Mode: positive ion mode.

add_spectrum(id="S1", precursor_mz=474.1633, charge_state="1+", mzs=np.array([81.0342,115.0337,133.0309,145.0423,150.0585,159.0882,162.0561,166.0740,171.0193,177.0490,212.0709,228.0675,247.0895,248.0907,248.2602,251.0648,258.0776,276.0878,294.0999,295.1025,296.0955,306.0711,323.1075,324.0917,362.6678,380.1847,396.1719,410.1014,421.0425,438.1412,440.1521,456.1536,457.1549,458.1614,471.2176,474.1637]), intensities=np.array([9,6,7,6,15,7,8,6,7,6,33,17,8,17,6,6,13,80,90,9,11,6,6,8,8,6,6,10,7,17,9,100,13,12,9,36]), label=["","","","","C8H7FN2+•","C5H11N4O2+","C6H9FNO3+","","","","","","","","","","","","C12H13FN5O3+ (C7H8N4O2 lost)","","","","","","","","","C18H13FN7O4+ (CH8N2O lost)","","C19H17FN9O3+ (2 H2O lost)","","C19H19FN9O4+ (H2O lost)","","","","C19H21FN9O5+ (precursor)"])
Interpretation: Best formula C19H20FN9O5 as [M+H]+; not identified further. Eluted at 0.7 min.

add_spectrum(id="S2", precursor_mz=165.0544, charge_state="1+", mzs=np.array([77.0371,83.0492,84.0811,86.0965,87.0406,91.0526,95.0471,98.9766,110.0699,111.0562,118.0684,119.0479,121.0303,123.0444,124.0475,124.0829,125.1509,125.9852,129.1025,130.0862,130.9629,138.0680,142.0325,144.0839,146.0233,147.0462,147.1161,148.0485,152.9843,154.0460,156.0649,157.0949,157.1279,160.0395,162.1847,165.0528]), intensities=np.array([3,4,5,4,5,5,8,3,6,6,4,21,5,77,11,5,3,5,4,15,3,5,7,5,2,16,6,4,4,3,3,3,5,5,3,100]), label=["","C5H7O+ (C4H2O2 lost)","","","","","","","","","","C8H7O+ (CH2O2 lost)","","C7H7O2+ (C2H2O lost)","","","","","","","","","","","","","","","","","","","","","","C9H9O3+ (precursor)"])
Interpretation: Ion formula C9H9O3+; adduct and structure open. Eluted at 0.6 min.

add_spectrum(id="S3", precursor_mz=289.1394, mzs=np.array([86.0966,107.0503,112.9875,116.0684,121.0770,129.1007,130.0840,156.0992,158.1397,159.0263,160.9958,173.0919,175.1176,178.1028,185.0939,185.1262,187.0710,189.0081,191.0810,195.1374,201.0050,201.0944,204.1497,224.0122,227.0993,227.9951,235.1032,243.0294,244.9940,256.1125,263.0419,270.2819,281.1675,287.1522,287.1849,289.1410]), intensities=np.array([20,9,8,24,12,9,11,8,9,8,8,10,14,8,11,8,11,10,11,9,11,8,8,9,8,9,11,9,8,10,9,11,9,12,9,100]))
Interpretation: Unassigned. Eluted at 0.9 min.

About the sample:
Source: Mus musculus
Mass spectrometer: maXis
Preparation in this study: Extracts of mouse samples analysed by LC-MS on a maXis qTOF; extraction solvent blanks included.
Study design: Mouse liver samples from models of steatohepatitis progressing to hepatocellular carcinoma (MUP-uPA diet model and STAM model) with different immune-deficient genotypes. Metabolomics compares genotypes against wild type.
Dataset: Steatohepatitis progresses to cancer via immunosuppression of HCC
Keywords: HCC, NAFLD, NASH
